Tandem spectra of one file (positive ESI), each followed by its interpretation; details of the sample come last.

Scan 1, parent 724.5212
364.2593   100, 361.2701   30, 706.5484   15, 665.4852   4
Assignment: Ion formula C41H75NO7P+; adduct and structure open. Likely class: Glycerophospholipids. tR 47.7 min.
Peak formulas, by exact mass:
  361.2701 C23H37O3+
  665.4852 C39H70O6P+ (C2H5NO lost)

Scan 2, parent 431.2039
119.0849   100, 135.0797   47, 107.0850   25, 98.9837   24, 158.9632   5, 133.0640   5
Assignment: Ion formula C24H31O7+; adduct and structure open. tR 7.7 min.
Peak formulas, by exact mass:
  107.0850 C8H11+
  119.0849 C9H11+
  133.0640 C9H9O+
  135.0797 C9H11O+

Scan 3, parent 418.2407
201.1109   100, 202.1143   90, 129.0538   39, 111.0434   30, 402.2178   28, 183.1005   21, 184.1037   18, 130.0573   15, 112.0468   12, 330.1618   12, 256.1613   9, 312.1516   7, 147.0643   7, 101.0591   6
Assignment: Ion formula C20H36NO8+; adduct and structure open. tR 9.5 min.
Peak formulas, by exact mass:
  101.0591 C5H9O2+
  111.0434 C6H7O2+
  129.0538 C6H9O3+
  147.0643 C6H11O4+
  183.1005 C10H15O3+
  201.1109 C10H17O4+

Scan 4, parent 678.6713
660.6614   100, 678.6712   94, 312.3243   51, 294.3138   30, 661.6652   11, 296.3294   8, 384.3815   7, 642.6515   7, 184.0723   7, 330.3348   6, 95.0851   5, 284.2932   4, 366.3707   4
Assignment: Likely formula C44H87NO3 ([M+H]+, ion C44H88NO3+). Likely class: Sphingolipids. tR 61.1 min.
Peak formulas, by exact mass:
  95.0851 C7H11+
  284.2932 C18H38NO+
  294.3138 C20H40N+
  296.3294 C20H42N+
  312.3243 C20H42NO+
  330.3348 C20H44NO2+
  366.3707 C24H48NO+
  384.3815 C24H50NO2+
  642.6515 C44H84NO+ (2 H2O lost)
  660.6614 C44H86NO2+ (H2O lost)
  678.6712 C44H88NO3+ (precursor)

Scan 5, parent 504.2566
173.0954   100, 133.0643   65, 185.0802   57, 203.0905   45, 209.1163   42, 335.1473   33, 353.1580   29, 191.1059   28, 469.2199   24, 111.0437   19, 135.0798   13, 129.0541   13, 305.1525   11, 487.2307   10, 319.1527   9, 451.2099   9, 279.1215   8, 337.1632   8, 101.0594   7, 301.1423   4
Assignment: Likely formula C27H34O8 ([M+NH4]+, ion C27H38NO8+). tR 9.3 min.
Peak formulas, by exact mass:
  101.0594 C5H9O2+
  111.0437 C6H7O2+
  129.0541 C6H9O3+
  133.0643 C9H9O+
  135.0798 C9H11O+
  173.0954 C12H13O+
  185.0802 C9H13O4+
  191.1059 C12H15O2+
  203.0905 C9H15O5+
  209.1163 C12H17O3+
  279.1215 C15H19O5+
  301.1423 C18H21O4+
  319.1527 C18H23O5+ (C9H15NO3 lost)
  335.1473 C18H23O6+ (C9H15NO2 lost)
  337.1632 C18H25O6+ (C9H13NO2 lost)
  353.1580 C18H25O7+ (C9H13NO lost)
  451.2099 C27H31O6+ (2 H2O + NH3 lost)
  469.2199 C27H33O7+ (H2O + NH3 lost)
  487.2307 C27H35O8+ (NH3 lost)
Chance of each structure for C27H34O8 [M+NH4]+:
  CC(C)(c1ccc(OCC(O)COC(=O)CCCCC(=O)O)cc1)c1ccc(OCC2CO2)cc1 (in silico): 0.18
  other: 0.82

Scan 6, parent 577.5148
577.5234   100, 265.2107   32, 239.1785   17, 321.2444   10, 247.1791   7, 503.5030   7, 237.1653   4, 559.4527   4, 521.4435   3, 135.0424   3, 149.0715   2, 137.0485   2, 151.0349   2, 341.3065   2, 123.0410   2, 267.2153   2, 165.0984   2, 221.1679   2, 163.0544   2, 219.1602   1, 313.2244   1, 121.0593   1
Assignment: Unassigned. tR 30.0 min.

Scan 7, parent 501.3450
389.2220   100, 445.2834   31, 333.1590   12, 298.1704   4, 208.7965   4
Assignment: Likely formula C31H49O3P ([M+H]+, ion C31H50O3P+). Likely class: Benzene and substituted derivatives. tR 30.7 min.
Peak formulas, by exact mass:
  333.1590 C19H26O3P+ (C12H24 lost)
  389.2220 C23H34O3P+ (C8H16 lost)
  445.2834 C27H42O3P+ (C4H8 lost)

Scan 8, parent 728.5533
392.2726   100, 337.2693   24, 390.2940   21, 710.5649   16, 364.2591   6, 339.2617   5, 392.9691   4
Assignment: Ion formula C41H79NO7P+; adduct and structure open. Likely class: Glycerophospholipids. tR 50.1 min.
Peak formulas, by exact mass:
  337.2693 C21H37O3+
  339.2617 C17H40O4P+

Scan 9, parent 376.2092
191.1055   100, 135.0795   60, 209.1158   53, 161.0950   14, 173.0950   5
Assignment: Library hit: Bisphenol A (2,3-dihydroxypropyl) glycidyl ether; C21H26O5; [M+NH4]+; c1(OCC2CO2)ccc(C(C)(C)c2ccc(OCC(O)CO)cc2)cc1. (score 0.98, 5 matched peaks). tR 9.2 min.
Peak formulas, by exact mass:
  135.0795 C9H11O+
  161.0950 C11H13O+
  173.0950 C12H13O+
  191.1055 C12H15O2+ (C9H15NO3 lost)
  209.1158 C12H17O3+ (C9H13NO2 lost)

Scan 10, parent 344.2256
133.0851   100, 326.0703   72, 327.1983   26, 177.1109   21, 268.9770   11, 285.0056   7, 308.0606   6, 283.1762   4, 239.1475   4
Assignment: heptaethylene glycol, OCCOCCOCCOCCOCCOCCOCCO; C14H30O8, [M+NH4]+. No standard was run. Likely class: Organooxygen compounds. tR 4.0 min.
Peak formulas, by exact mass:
  133.0851 C6H13O3+
  177.1109 C8H17O4+ (C6H17NO4 lost)
  239.1475 C10H23O6+ (C4H11NO2 lost)
  283.1762 C12H27O7+ (C2H7NO lost)
  327.1983 C14H31O8+ (NH3 lost)
Chance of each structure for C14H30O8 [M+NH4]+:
  heptaethylene glycol, OCCOCCOCCOCCOCCOCCOCCO: 0.97
  other: 0.03

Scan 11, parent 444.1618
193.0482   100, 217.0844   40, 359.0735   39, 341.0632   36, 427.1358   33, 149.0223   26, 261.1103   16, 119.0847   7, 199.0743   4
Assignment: Likely formula C23H22O8 ([M+NH4]+, ion C23H26NO8+). tR 11.1 min.
Peak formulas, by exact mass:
  119.0847 C9H11+
  149.0223 C8H5O3+
  193.0482 C10H9O4+
  199.0743 C13H11O2+
  217.0844 C13H13O3+
  261.1103 C15H17O4+ (C8H9NO4 lost)
  341.0632 C18H13O7+ (C5H13NO lost)
  359.0735 C18H15O8+ (C5H11N lost)
  427.1358 C23H23O8+ (NH3 lost)
Chance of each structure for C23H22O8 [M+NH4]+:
  O=C1OCCCCCOC(=O)c2ccc(cc2)C(=O)OCCOC(=O)c2ccc1cc2 (in silico): 0.10
  CC1(C)COC(=O)c2ccc(cc2)C(=O)OCCOC(=O)c2ccc(cc2)C(=O)OC1 (in silico): 0.07
  other: 0.83

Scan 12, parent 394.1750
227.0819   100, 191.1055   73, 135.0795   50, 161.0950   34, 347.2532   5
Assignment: Neutral formula C21H25ClO4 ([M+NH4]+); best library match Bisphenol A (3-chloro-2-hydroxypropyl) glycidyl ether, SMILES CC(C)(c1ccc(OCC(O)CCl)cc1)c1ccc(OCC2CO2)cc1. Regioisomers cannot be ruled out by MS2. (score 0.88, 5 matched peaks). tR 10.8 min.
Peak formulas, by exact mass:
  135.0795 C9H11O+
  161.0950 C11H13O+
  191.1055 C12H15O2+
  227.0819 C12H16ClO2+ (C9H13NO2 lost)

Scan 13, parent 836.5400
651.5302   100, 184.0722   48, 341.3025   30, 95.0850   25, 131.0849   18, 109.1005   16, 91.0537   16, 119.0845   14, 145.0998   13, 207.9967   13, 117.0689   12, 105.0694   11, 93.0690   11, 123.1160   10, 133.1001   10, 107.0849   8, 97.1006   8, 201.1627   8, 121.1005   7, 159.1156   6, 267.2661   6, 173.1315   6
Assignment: [M+H]+ of PS 40:6, C46H78NO10P (rule-based lipid annotation). Only the total of carbons and double bonds is known. tR 27.6 min.
Peak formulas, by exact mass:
  91.0537 C7H7+
  93.0690 C7H9+
  95.0850 C7H11+
  97.1006 C7H13+
  105.0694 C8H9+
  107.0849 C8H11+
  109.1005 C8H13+
  117.0689 C9H9+
  119.0845 C9H11+
  121.1005 C9H13+
  123.1160 C9H15+
  131.0849 C10H11+
  133.1001 C10H13+
  145.0998 C11H13+
  159.1156 C12H15+
  173.1315 C13H17+
  201.1627 C15H21+
  267.2661 C18H35O+
  341.3025 C21H41O3+

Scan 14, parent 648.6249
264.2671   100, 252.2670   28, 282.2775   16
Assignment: [M+H]+ of Cer 18:1;O2/24:1, C42H81NO3 (rule-based lipid annotation). tR 59.3 min.
Peak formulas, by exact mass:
  252.2670 C17H34N+
  264.2671 C18H34N+
  282.2775 C18H36NO+

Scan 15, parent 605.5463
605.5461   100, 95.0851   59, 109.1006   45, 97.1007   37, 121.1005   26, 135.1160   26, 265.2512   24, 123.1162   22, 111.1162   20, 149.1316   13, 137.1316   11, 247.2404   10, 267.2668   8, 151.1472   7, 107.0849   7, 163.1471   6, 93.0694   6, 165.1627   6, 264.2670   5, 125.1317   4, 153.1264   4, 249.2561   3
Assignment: Likely formula C39H74O5 ([M+H-H2O]+, ion C39H73O4+). Likely class: Glycerolipids. tR 59.2 min.
Peak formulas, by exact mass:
  93.0694 C7H9+
  95.0851 C7H11+
  97.1007 C7H13+
  107.0849 C8H11+
  109.1006 C8H13+
  111.1162 C8H15+
  121.1005 C9H13+
  123.1162 C9H15+
  125.1317 C9H17+
  135.1160 C10H15+
  137.1316 C10H17+
  149.1316 C11H17+
  151.1472 C11H19+
  153.1264 C10H17O+
  163.1471 C12H19+
  165.1627 C12H21+
  247.2404 C18H31+
  249.2561 C18H33+
  265.2512 C18H33O+
  267.2668 C18H35O+
  605.5461 C39H73O4+ (precursor)

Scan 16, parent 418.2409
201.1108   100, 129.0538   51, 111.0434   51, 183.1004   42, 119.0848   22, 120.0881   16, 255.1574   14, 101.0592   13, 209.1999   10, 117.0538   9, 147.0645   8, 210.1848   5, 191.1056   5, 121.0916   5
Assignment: Ion formula C20H36NO8+; adduct and structure open. tR 10.1 min.
Peak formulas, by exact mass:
  101.0592 C5H9O2+
  111.0434 C6H7O2+
  117.0538 C5H9O3+
  119.0848 C9H11+
  129.0538 C6H9O3+
  147.0645 C6H11O4+
  183.1004 C10H15O3+
  191.1056 C12H15O2+
  201.1108 C10H17O4+
  210.1848 C13H24NO+
  255.1574 C14H23O4+ (C6H13NO4 lost)

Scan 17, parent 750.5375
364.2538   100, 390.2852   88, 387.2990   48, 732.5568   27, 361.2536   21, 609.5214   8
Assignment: Ion formula C43H77NO7P+; adduct and structure open. Likely class: Glycerophospholipids. tR 44.3 min.
Peak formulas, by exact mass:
  609.5214 C41H69O3+ (C2H8NO4P lost)

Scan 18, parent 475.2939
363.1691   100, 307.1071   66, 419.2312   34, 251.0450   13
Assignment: Likely formula C28H43O4P ([M+H]+, ion C28H44O4P+). Likely class: Organic phosphoric acids and derivatives. tR 33.1 min.
Peak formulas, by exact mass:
  307.1071 C16H20O4P+ (C12H24 lost)
  363.1691 C20H28O4P+ (C8H16 lost)
  419.2312 C24H36O4P+ (C4H8 lost)
Chance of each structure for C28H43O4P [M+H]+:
  bis(2,4-ditert-butylphenyl) hydrogen phosphate, CC(C)(C)c1ccc(OP(=O)(O)Oc2ccc(C(C)(C)C)cc2C(C)(C)C)c(C(C)(C)C)c1: 0.36
  other: 0.64

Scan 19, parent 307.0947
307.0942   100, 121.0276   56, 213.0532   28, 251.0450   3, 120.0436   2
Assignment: Likely formula C19H14O4 ([M+H]+, ion C19H15O4+). Likely class: Benzene and substituted derivatives. tR 8.6 min.
Peak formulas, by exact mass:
  121.0276 C7H5O2+ (C12H10O2 lost)
  213.0532 C13H9O3+ (C6H6O lost)
  307.0942 C19H15O4+ (precursor)
Chance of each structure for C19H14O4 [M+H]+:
  O=C(c1ccc(O)cc1)c1ccc(O)cc1-c1ccc(O)cc1: 0.16
  [4-(4-hydroxyphenoxy)phenyl]-(4-hydroxyphenyl)methanone, O=C(c1ccc(O)cc1)c1ccc(Oc2ccc(O)cc2)cc1: 0.04
  other: 0.80

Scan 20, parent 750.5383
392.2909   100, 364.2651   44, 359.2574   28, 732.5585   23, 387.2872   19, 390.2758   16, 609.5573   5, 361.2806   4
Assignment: Ion formula C43H77NO7P+; adduct and structure open. Likely class: Glycerophospholipids. tR 45.3 min.
Peak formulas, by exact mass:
  359.2574 C23H35O3+
  387.2872 C25H39O3+
  609.5573 C42H73O2+ (CH4NO5P lost)

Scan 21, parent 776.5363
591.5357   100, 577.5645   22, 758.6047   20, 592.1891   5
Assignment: Fragments are those of a phosphatidylserine. Mass fits PS 35:1, C41H78NO10P, as [M+H]+. tR 28.1 min.
Peak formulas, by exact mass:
  591.5357 C38H71O4+ (C3H8NO6P lost)

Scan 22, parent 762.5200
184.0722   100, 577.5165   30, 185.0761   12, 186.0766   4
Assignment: Lipid: PS 34:1 (C40H76NO10P, [M+H]+). Sum composition; the individual chains are not resolved. tR 27.6 min.
Peak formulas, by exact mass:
  577.5165 C37H69O4+ (C3H8NO6P lost)

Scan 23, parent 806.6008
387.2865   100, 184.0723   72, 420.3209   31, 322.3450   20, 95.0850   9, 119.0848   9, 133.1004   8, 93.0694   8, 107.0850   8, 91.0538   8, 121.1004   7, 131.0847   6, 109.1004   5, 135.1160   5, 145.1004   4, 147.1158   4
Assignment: Ion formula C47H85NO7P+; adduct and structure open. Likely class: Glycerophospholipids. tR 53.9 min.
Peak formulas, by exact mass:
  91.0538 C7H7+
  93.0694 C7H9+
  95.0850 C7H11+
  107.0850 C8H11+
  109.1004 C8H13+
  119.0848 C9H11+
  121.1004 C9H13+
  131.0847 C10H11+
  133.1004 C10H13+
  135.1160 C10H15+
  145.1004 C11H13+
  147.1158 C11H15+
  184.0723 C5H15NO4P+
  322.3450 C22H44N+
  387.2865 C25H39O3+

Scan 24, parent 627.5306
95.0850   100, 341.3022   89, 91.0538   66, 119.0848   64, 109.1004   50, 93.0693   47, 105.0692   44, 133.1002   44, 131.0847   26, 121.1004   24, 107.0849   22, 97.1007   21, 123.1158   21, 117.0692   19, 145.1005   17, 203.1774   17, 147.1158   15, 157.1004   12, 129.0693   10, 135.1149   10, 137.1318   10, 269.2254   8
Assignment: Likely formula C41H72O5 ([M+H-H2O]+, ion C41H71O4+). Likely class: Glycerolipids. tR 54.6 min.
Peak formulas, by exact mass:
  91.0538 C7H7+
  93.0693 C7H9+
  95.0850 C7H11+
  97.1007 C7H13+
  105.0692 C8H9+
  107.0849 C8H11+
  109.1004 C8H13+
  117.0692 C9H9+
  119.0848 C9H11+
  121.1004 C9H13+
  123.1158 C9H15+
  129.0693 C10H9+
  131.0847 C10H11+
  133.1002 C10H13+
  135.1149 C10H15+
  137.1318 C10H17+
  145.1005 C11H13+
  147.1158 C11H15+
  157.1004 C12H13+
  203.1774 C15H23+
  269.2254 C20H29+
  341.3022 C21H41O3+

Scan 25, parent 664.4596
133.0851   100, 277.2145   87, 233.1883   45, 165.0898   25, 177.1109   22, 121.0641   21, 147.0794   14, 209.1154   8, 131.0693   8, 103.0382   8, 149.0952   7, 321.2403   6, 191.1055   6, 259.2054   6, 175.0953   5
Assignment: Likely formula C34H62O11 ([M+NH4]+, ion C34H66NO11+). Likely class: Benzene and substituted derivatives. tR 13.4 min.
Peak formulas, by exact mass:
  103.0382 C4H7O3+
  121.0641 C8H9O+
  131.0693 C6H11O3+
  133.0851 C6H13O3+
  147.0794 C10H11O+
  149.0952 C10H13O+
  165.0898 C10H13O2+
  175.0953 C8H15O4+
  177.1109 C8H17O4+
  191.1055 C12H15O2+
  209.1154 C12H17O3+
  233.1883 C16H25O+
  259.2054 C18H27O+
  277.2145 C18H29O2+
  321.2403 C20H33O3+
Chance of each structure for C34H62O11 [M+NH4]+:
  Oxtoxynol-10, CC(C)(C)CC(C)(C)c1ccc(OCCOCCOCCOCCOCCOCCOCCOCCOCCOCCO)cc1: 0.47
  CCCCCCCCc1ccc(OCCOCCOCCOCCOCCOCCOCCOCCOCCOCCO)cc1: 0.09
  CCCCCC(C)(C)c1ccc(OCCOCCOCCOCCOCCOCCOCCOCCOCCOCCO)cc1: 0.03
  other: 0.41

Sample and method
Species: Homo sapiens
MS platform: LTQ Orbitrap Velos
Preparation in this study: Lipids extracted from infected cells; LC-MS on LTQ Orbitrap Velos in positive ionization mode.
Sample: method: lipidomics, positive ionization, LTQ Orbitrap Velos; treatment: icSARS-CoV delta ORF6 mutant infection; dose: MOI 5; time: 36 h post-infection; material: cells; strain: 2B4
Dataset: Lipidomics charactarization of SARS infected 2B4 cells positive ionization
